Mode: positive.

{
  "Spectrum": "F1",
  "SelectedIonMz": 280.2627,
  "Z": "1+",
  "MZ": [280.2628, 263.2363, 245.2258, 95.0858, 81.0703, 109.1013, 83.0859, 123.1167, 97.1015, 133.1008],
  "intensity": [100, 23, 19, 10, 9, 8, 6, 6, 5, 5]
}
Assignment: The ion is C18H34NO+. tR 80 s. Collision energy 25.
Fragment ions: 81.0703: C6H9+ loss of C12H25NO; 83.0859: C6H11+ loss of C12H23NO; 95.0858: C7H11+ loss of C11H23NO; 97.1015: C7H13+ loss of C11H21NO; 109.1013: C8H13+ loss of C10H21NO; 123.1167: C9H15+ loss of C9H19NO; 133.1008: C10H13+ loss of C8H21NO; 245.2258: C18H29+ loss of H2O + NH3; 263.2363: C18H31O+ loss of NH3; 280.2628: precursor

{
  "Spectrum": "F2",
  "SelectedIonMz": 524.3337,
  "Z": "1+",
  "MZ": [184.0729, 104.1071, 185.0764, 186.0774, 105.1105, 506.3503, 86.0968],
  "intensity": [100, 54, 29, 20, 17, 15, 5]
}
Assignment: Likely formula C25H50NO8P ([M+H]+, ion C25H51NO8P+). Likely class: Glycerophospholipids. tR 117 s. Collision energy 25.
Fragment ions: 86.0968: C5H12N+; 104.1071: C5H14NO+; 184.0729: C5H15NO4P+

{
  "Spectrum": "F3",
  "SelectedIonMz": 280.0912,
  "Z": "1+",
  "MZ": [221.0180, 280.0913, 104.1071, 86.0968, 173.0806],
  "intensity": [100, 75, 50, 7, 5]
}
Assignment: [M+Na]+ of C8H20NO6P: Glycero-3-phosphocholine, C[N+](C)(C)CCOP(=O)([O-])OCC(O)CO. Likely class: Glycerophospholipids. tR 50 s. Collision energy 25.
Fragment ions: 86.0968: C5H12N+ loss of C3H8NaO6P; 104.1071: C5H14NO+ choline; 221.0180: C5H11NaO6P+ (piece *CCOP(=O)([O-])OCC(O)CO); 280.0913: precursor
Chance of each structure for C8H20NO6P [M+Na]+: Glycero-3-phosphocholine, C[N+](C)(C)CCOP(=O)([O-])OCC(O)CO (0.98); not listed (0.02)

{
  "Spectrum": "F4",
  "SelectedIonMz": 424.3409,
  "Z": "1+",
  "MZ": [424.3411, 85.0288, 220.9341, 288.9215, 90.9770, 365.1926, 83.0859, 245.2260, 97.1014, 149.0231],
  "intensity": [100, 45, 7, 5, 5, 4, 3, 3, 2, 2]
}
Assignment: Level 3: CAR 18:2 | C25H45NO4 | [M+H]+. Double-bond position and branching are not determined. tR 95 s. Collision energy 25.
Fragment ions: 83.0859: C6H11+; 85.0288: C4H5O2+; 97.1014: C7H13+; 149.0231: C8H5O3+; 245.2260: C18H29+ loss of C7H17NO4; 424.3411: precursor

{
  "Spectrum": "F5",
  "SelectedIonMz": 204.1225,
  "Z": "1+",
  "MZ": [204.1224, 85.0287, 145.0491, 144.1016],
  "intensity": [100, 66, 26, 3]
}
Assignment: The ion is C9H18NO4+. Likely class: Carboxylic acids and derivatives. tR 53 s. Collision energy 25.
Fragment ions: 85.0287: C4H5O2+ loss of C5H13NO2; 144.1016: C7H14NO2+ loss of C2H4O2; 145.0491: C6H9O4+ loss of C3H9N; 204.1224: precursor

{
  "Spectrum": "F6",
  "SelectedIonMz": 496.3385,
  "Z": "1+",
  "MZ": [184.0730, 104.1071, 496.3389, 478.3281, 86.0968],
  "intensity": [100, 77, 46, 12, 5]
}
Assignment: lysophosphatidylcholine; LPC 16:0; C24H50NO7P; [M+H]+. Branching and the place of the chain on the backbone are not determined. tR 116 s. Collision energy 25.
Fragment ions: 86.0968: C5H12N+; 104.1071: C5H14NO+; 184.0730: C5H15NO4P+; 478.3281: C24H49NO6P+ loss of H2O; 496.3389: precursor

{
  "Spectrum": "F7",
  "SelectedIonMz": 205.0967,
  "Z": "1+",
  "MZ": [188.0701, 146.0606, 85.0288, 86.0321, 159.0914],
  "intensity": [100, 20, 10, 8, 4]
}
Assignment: [M+H]+, C11H12N2O2, C(N)(Cc1c[nH]c2ccccc12)C(=O)O, Tryptophan [level 2] The spectrum does not separate it from O=C(O)CNCc1c[nH]c2ccccc12. Compound class: Organoheterocyclic compounds > Indoles and derivatives. tR 51 s. Collision energy 25.
Fragment ions: 146.0606: C9H8NO+ loss of C2H5NO; 159.0914: C10H11N2+ loss of CH2O2; 188.0701: C11H10NO2+ loss of NH3

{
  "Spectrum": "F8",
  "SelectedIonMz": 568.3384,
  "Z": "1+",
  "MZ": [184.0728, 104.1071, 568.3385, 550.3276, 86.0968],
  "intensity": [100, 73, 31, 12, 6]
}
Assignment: lysophosphatidylcholine; LPC 22:6; C30H50NO7P; [M+H]+. tR 89 s. Collision energy 25.
Fragment ions: 86.0968: C5H12N+; 104.1071: C5H14NO+; 184.0728: C5H15NO4P+; 568.3385: precursor

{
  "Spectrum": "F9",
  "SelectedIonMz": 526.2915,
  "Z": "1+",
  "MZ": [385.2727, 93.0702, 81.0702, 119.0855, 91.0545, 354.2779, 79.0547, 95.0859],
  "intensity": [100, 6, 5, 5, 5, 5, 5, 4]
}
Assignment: Lipid: LPE 22:6 (C27H44NO7P, [M+H]+). tR 86 s. Collision energy 25.
Fragment ions: 79.0547: C6H7+; 81.0702: C6H9+; 91.0545: C7H7+; 93.0702: C7H9+; 95.0859: C7H11+; 119.0855: C9H11+

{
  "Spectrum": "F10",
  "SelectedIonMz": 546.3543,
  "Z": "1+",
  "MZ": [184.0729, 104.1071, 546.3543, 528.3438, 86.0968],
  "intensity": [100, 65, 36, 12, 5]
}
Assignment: Level 3: LPC 20:3 | C28H52NO7P | [M+H]+. Double-bond position and branching are not determined. tR 105 s. Collision energy 25.
Fragment ions: 86.0968: C5H12N+; 104.1071: C5H14NO+; 184.0729: C5H15NO4P+; 528.3438: C28H51NO6P+ loss of H2O; 546.3543: precursor

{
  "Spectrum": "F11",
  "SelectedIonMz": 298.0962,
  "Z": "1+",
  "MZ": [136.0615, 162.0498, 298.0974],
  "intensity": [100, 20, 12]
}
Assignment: [M+H]+ of C11H15N5O3S: 5'-methylthioadenosine, CSCC1OC(n2cnc3c(N)ncnc32)C(O)C1O. Likely class: 5'-deoxyribonucleosides. tR 50 s. Collision energy 25.
Fragment ions: 136.0615: C5H6N5+ protonated adenine; 298.0974: precursor
Chance of each structure for C11H15N5O3S [M+H]+: 5'-methylthioadenosine, CSCC1OC(n2cnc3c(N)ncnc32)C(O)C1O (0.93); not listed (0.07)

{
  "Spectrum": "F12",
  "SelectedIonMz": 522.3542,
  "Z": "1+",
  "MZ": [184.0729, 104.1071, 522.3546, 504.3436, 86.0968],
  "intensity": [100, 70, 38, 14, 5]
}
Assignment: Level 3: LPC 18:1 | C26H52NO7P | [M+H]+. tR 119 s. Collision energy 25.
Fragment ions: 86.0968: C5H12N+; 104.1071: C5H14NO+; 184.0729: C5H15NO4P+; 504.3436: C26H51NO6P+ loss of H2O; 522.3546: precursor

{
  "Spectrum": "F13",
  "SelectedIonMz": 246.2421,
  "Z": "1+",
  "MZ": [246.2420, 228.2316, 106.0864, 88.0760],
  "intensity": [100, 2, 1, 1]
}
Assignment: The ion is C14H32NO2+. Likely class: Fatty Acyls. tR 57 s. Collision energy 25.
Fragment ions: 228.2316: C14H30NO+ loss of H2O; 246.2420: precursor

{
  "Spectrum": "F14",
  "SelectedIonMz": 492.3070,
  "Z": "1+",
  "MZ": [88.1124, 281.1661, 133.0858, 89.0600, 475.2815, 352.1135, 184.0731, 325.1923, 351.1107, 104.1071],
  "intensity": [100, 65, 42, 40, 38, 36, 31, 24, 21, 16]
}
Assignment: Level 3: LPC 16:2 | C24H46NO7P | [M+H]+. Double-bond position and branching are not determined. tR 112 s. Collision energy 25.
Fragment ions: 88.1124: C5H14N+; 104.1071: C5H14NO+; 184.0731: C5H15NO4P+; 475.2815: C24H44O7P+ loss of NH3

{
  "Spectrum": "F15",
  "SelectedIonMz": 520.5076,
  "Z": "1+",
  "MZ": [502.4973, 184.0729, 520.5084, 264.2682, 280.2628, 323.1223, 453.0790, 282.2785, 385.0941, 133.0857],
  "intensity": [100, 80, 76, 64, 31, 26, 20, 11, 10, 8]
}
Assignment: Lipid: Cer 18:1;O2/16:0 (C34H67NO3, [M+H-H2O]+). tR 78 s. Collision energy 25.
Fragment ions: 264.2682: C18H34N+; 280.2628: C18H34NO+; 282.2785: C18H36NO+; 502.4973: C34H64NO+ loss of H2O; 520.5084: precursor

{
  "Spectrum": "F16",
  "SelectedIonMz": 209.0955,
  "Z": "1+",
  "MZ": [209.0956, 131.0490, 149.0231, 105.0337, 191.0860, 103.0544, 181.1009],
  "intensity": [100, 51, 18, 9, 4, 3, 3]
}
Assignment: [M+H]+ of C15H12O: Chalcone, O=C(C=Cc1ccccc1)c1ccccc1. Likely class: Linear 1,3-diarylpropanoids. tR 72 s. Collision energy 25.
Fragment ions: 103.0544: C8H7+ (piece *C=Cc1ccccc1); 105.0337: C7H5O+ benzoyl; 131.0490: C9H7O+ loss of C6H6; 181.1009: C14H13+ loss of CO; 191.0860: C15H11+ loss of H2O; 209.0956: precursor
Chance of each structure for C15H12O [M+H]+: Chalcone, O=C(C=Cc1ccccc1)c1ccccc1 (0.96); not listed (0.04)

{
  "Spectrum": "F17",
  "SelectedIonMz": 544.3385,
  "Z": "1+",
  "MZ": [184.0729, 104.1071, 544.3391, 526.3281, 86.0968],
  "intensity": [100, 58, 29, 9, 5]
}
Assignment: Level 3: LPC 20:4 | C28H50NO7P | [M+H]+. Double-bond position and branching are not determined. tR 90 s. Collision energy 25.
Fragment ions: 86.0968: C5H12N+; 104.1071: C5H14NO+; 184.0729: C5H15NO4P+; 526.3281: C28H49NO6P+ loss of H2O; 544.3391: precursor

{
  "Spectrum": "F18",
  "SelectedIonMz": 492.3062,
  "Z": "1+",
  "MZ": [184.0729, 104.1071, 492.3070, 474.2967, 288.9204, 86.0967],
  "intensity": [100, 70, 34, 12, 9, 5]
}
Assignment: Level 3: LPC 16:2 | C24H46NO7P | [M+H]+. Double-bond position and branching are not determined. tR 82 s. Collision energy 25.
Fragment ions: 86.0967: C5H12N+; 104.1071: C5H14NO+; 184.0729: C5H15NO4P+; 474.2967: C24H45NO6P+ loss of H2O; 492.3070: precursor

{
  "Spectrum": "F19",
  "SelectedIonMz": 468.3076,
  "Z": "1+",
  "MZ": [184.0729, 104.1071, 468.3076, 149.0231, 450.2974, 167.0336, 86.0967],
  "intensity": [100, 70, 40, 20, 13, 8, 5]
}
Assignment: Lipid: LPC 14:0 (C22H46NO7P, [M+H]+). tR 85 s. Collision energy 25.
Fragment ions: 86.0967: C5H12N+; 104.1071: C5H14NO+; 149.0231: C8H5O3+; 167.0336: C8H7O4+; 184.0729: C5H15NO4P+; 450.2974: C22H45NO6P+ loss of H2O; 468.3076: precursor

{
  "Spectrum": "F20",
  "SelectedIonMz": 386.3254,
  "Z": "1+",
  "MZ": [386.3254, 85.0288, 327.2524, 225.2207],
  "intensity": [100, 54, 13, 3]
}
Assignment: acylcarnitine; CAR 15:0; C22H43NO4; [M+H]+. tR 92 s. Collision energy 25.
Fragment ions: 85.0288: C4H5O2+; 225.2207: C15H29O+ loss of C7H15NO3; 327.2524: C19H35O4+ loss of C3H9N; 386.3254: precursor

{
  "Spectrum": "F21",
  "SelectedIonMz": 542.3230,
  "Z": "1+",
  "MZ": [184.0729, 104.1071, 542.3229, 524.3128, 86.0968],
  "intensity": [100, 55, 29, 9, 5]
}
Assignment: Fragments are those of a lysophosphatidylcholine. Mass fits LPC 20:5, C28H48NO7P, as [M+H]+. tR 77 s. Collision energy 25.
Fragment ions: 86.0968: C5H12N+; 104.1071: C5H14NO+; 184.0729: C5H15NO4P+; 524.3128: C28H47NO6P+ loss of H2O; 542.3229: precursor

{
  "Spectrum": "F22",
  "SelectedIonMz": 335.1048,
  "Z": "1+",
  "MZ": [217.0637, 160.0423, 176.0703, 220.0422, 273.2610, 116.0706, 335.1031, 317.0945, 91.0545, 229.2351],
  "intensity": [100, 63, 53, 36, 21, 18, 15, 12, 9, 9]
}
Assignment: Level 3: C16H18N2O4S | [M+H]+ | Penicillin G or isomer | CC1(C)SC2C(N=C(O)Cc3ccccc3)C(=O)N2C1C(=O)O. Class: Carboxylic acids and derivatives. tR 55 s. Collision energy 25.
Fragment ions: 91.0545: C7H7+; 116.0706: C5H10NO2+; 160.0423: C6H10NO2S+ loss of C10H9NO2; 176.0703: C10H10NO2+ loss of C6H9NO2S; 217.0637: C8H13N2O3S+ loss of C8H6O; 220.0422: C11H10NO2S+ loss of C5H9NO2; 335.1031: precursor

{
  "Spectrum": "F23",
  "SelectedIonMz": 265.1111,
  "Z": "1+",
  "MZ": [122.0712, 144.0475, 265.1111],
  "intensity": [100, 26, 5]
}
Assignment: The ion is C12H17N4OS+. Likely class: Diazines. tR 50 s. Collision energy 25.
Fragment ions: 122.0712: C6H8N3+ loss of C6H9NOS; 144.0475: C6H10NOS+ loss of C6H7N3; 265.1111: precursor

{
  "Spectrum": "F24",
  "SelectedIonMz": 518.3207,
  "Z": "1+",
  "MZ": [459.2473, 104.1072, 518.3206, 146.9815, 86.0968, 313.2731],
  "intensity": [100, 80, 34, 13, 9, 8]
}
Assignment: LPC 16:0, C24H50NO7P, [M+Na]+ (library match). Belongs to lysophosphatidylcholine. tR 111 s. Collision energy 25.
Fragment ions: 86.0968: C5H12N+; 104.1072: C5H14NO+; 146.9815: C2H5NaO4P+; 313.2731: C19H37O3+; 459.2473: C21H41NaO7P+ loss of C3H9N; 518.3206: precursor

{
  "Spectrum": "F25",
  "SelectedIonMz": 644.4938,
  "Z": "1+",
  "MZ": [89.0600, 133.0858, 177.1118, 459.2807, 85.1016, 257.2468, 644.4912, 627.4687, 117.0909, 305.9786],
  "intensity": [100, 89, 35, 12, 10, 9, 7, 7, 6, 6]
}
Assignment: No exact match. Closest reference: Polidocanol, CCCCCCCCCCCCOCCOCCOCCOCCOCCOCCOCCOCCOCCO ([M+NH4]+ 600.4681), shifted by +44.0262 (+C2H4O). Formula C32H66O11, [M+NH4]+. The link is tentative. tR 108 s. Collision energy 25.
Fragment ions: 85.1016: C6H13+; 89.0600: C4H9O2+; 117.0909: C6H13O2+; 133.0858: C6H13O3+; 177.1118: C8H17O4+; 257.2468: C16H33O2+; 459.2807: C20H43O11+ loss of C12H27N; 627.4687: C32H67O11+ loss of NH3; 644.4912: precursor

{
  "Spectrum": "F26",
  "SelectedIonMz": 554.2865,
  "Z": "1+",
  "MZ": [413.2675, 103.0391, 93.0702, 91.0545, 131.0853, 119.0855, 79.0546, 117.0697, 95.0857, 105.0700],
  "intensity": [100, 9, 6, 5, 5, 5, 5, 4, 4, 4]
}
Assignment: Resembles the [M+H]+ spectrum of LPE 22:6 (m/z 526.2928); the precursor differs by +CO. Formula C28H44NO8P, [M+H]+. The scaffold is a hypothesis. tR 88 s. Collision energy 25.
Fragment ions: 91.0545: C7H7+; 93.0702: C7H9+; 95.0857: C7H11+; 105.0700: C8H9+; 117.0697: C9H9+; 119.0855: C9H11+; 131.0853: C10H11+

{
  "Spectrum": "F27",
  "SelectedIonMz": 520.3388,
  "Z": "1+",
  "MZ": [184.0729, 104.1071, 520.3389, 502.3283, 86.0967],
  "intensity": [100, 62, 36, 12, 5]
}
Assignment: Fragments are those of a lysophosphatidylcholine. Mass fits LPC 18:2, C26H50NO7P, as [M+H]+. tR 95 s. Collision energy 25.
Fragment ions: 86.0967: C5H12N+; 104.1071: C5H14NO+; 184.0729: C5H15NO4P+; 502.3283: C26H49NO6P+ loss of H2O; 520.3389: precursor

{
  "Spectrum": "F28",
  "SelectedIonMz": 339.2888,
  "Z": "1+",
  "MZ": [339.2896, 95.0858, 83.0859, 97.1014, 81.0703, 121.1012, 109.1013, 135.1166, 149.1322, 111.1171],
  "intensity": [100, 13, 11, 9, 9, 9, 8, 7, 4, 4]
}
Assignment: The ion is C21H39O3+. Likely class: Glycerolipids. tR 115 s. Collision energy 25.
Fragment ions: 81.0703: C6H9+; 83.0859: C6H11+; 95.0858: C7H11+; 97.1014: C7H13+; 109.1013: C8H13+; 111.1171: C8H15+; 121.1012: C9H13+; 135.1166: C10H15+; 149.1322: C11H17+ loss of C10H22O3; 339.2896: precursor

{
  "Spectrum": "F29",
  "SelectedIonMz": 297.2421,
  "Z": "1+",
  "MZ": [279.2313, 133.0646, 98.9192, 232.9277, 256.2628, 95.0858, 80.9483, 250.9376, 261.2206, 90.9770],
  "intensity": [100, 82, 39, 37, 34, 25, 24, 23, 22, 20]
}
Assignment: The ion is C18H33O3+. tR 66 s. Collision energy 25.
Fragment ions: 95.0858: C7H11+; 133.0646: C9H9O+ loss of C9H24O2; 261.2206: C18H29O+ loss of 2 H2O; 279.2313: C18H31O2+ loss of H2O

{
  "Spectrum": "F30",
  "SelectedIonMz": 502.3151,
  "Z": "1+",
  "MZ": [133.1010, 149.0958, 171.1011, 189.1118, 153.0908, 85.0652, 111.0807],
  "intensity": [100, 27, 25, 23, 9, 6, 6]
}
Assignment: Level 3: C29H40O6 | [M+NH4]+ | CCCc1ccc(C2OC(C(O)CO)C3OC(c4ccc(CCC)cc4)OC(CCC)C3O2)cc1 or isomer. (Benzenoids > Benzene and substituted derivatives). tR 113 s. Collision energy 25.
Fragment ions: 85.0652: C5H9O+; 133.1010: C10H13+; 149.0958: C10H13O+; 153.0908: C9H13O2+; 171.1011: C9H15O3+; 189.1118: C9H17O4+

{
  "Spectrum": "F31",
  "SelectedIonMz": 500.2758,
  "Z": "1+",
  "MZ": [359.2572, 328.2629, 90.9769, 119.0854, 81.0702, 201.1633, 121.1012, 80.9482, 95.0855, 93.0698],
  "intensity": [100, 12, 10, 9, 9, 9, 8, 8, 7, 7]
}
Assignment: Fragments are those of a lysophosphatidylethanolamine. Mass fits LPE 20:5, C25H42NO7P, as [M+H]+. Double-bond position and branching are not determined. tR 80 s. Collision energy 25.
Fragment ions: 81.0702: C6H9+; 93.0698: C7H9+; 95.0855: C7H11+; 119.0854: C9H11+; 121.1012: C9H13+; 201.1633: C15H21+; 328.2629: C22H34NO+ loss of C3H9O6P; 359.2572: C23H35O3+ loss of C2H8NO4P

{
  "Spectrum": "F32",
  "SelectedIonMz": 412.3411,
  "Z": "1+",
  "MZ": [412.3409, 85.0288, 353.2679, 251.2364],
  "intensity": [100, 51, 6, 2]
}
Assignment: [M+H]+ of CAR 17:1, C24H45NO4 (rule-based lipid annotation). The chain is known only by its carbons and double bonds. tR 99 s. Collision energy 25.
Fragment ions: 85.0288: C4H5O2+; 251.2364: C17H31O+ loss of C7H15NO3; 353.2679: C21H37O4+ loss of C3H9N; 412.3409: precursor

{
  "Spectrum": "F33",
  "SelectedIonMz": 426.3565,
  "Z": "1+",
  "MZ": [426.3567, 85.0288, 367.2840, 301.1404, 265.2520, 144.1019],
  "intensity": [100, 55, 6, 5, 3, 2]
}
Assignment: C25H47NO4, seen as [M+H]+: CAR 18:1. Double-bond position and branching are not determined. Compound class: acylcarnitine. tR 120 s. Collision energy 25.
Fragment ions: 85.0288: C4H5O2+; 144.1019: C7H14NO2+; 265.2520: C18H33O+ loss of C7H15NO3; 367.2840: C22H39O4+ loss of C3H9N; 426.3567: precursor

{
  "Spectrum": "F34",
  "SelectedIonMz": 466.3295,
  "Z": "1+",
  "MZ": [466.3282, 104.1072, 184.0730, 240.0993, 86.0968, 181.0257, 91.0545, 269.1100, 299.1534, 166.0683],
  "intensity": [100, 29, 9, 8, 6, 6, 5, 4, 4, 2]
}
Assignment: Likely formula C23H48NO6P ([M+H]+, ion C23H49NO6P+). Likely class: Glycerophospholipids. tR 102 s. Collision energy 25.
Fragment ions: 86.0968: C5H12N+; 91.0545: C7H7+; 104.1072: C5H14NO+; 181.0257: C5H10O5P+; 184.0730: C5H15NO4P+; 240.0993: C8H19NO5P+; 466.3282: precursor

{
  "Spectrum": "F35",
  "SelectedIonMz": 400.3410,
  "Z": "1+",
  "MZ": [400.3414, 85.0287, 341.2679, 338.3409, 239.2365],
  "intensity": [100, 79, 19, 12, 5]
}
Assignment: Lipid: CAR 16:0 (C23H45NO4, [M+H]+). The spectrum gives chain length, not branching or attachment site. tR 113 s. Collision energy 25.
Fragment ions: 85.0287: C4H5O2+; 239.2365: C16H31O+ loss of C7H15NO3; 338.3409: C22H44NO+ loss of CH2O3; 341.2679: C20H37O4+ loss of C3H9N; 400.3414: precursor

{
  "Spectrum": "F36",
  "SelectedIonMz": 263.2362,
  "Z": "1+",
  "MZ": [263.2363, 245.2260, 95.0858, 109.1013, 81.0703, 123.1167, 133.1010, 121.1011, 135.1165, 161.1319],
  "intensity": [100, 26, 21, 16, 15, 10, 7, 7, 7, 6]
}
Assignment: The ion is C18H31O+. Likely class: Fatty Acyls. tR 78 s. Collision energy 25.
Fragment ions: 81.0703: C6H9+ loss of C12H22O; 95.0858: C7H11+ loss of C11H20O; 109.1013: C8H13+ loss of C10H18O; 121.1011: C9H13+ loss of C9H18O; 123.1167: C9H15+ loss of C9H16O; 133.1010: C10H13+ loss of C8H18O; 135.1165: C10H15+ loss of C8H16O; 161.1319: C12H17+ loss of C6H14O; 245.2260: C18H29+ loss of H2O; 263.2363: precursor

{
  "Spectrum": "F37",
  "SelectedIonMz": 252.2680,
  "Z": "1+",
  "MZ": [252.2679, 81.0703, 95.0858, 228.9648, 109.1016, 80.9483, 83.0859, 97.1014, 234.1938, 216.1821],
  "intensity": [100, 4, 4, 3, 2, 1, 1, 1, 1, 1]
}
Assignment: The ion is C17H34N+. tR 101 s. Collision energy 25.
Fragment ions: 81.0703: C6H9+ loss of C11H25N; 83.0859: C6H11+ loss of C11H23N; 95.0858: C7H11+ loss of C10H23N; 97.1014: C7H13+ loss of C10H21N; 109.1016: C8H13+ loss of C9H21N; 252.2679: precursor

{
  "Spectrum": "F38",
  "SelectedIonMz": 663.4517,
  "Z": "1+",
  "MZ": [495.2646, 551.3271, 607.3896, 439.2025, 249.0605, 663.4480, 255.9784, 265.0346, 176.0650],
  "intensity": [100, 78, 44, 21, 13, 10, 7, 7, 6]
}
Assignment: [M+H]+, C42H63O4P, CC(C)(C)c1ccc(OP(=O)(Oc2ccc(C(C)(C)C)cc2C(C)(C)C)Oc2ccc(C(C)(C)C)cc2C(C)(C)C)c(C(C)(C)C)c1, Tris(2,4-di-tert-butylphenyl)phosphate [level 2]. Belongs to Organic phosphoric acids and derivatives. tR 51 s. Collision energy 25.
Fragment ions: 439.2025: C26H32O4P+; 495.2646: C30H40O4P+ loss of C12H24; 551.3271: C34H48O4P+ loss of C8H16; 607.3896: C38H56O4P+ loss of C4H8; 663.4480: precursor

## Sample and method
Organism or sample type: Homo sapiens
MS platform: ABI Sciex 6600 TripleTOF
Strain: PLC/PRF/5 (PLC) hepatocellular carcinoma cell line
Genotype: wild type
Material: Cultured cells
This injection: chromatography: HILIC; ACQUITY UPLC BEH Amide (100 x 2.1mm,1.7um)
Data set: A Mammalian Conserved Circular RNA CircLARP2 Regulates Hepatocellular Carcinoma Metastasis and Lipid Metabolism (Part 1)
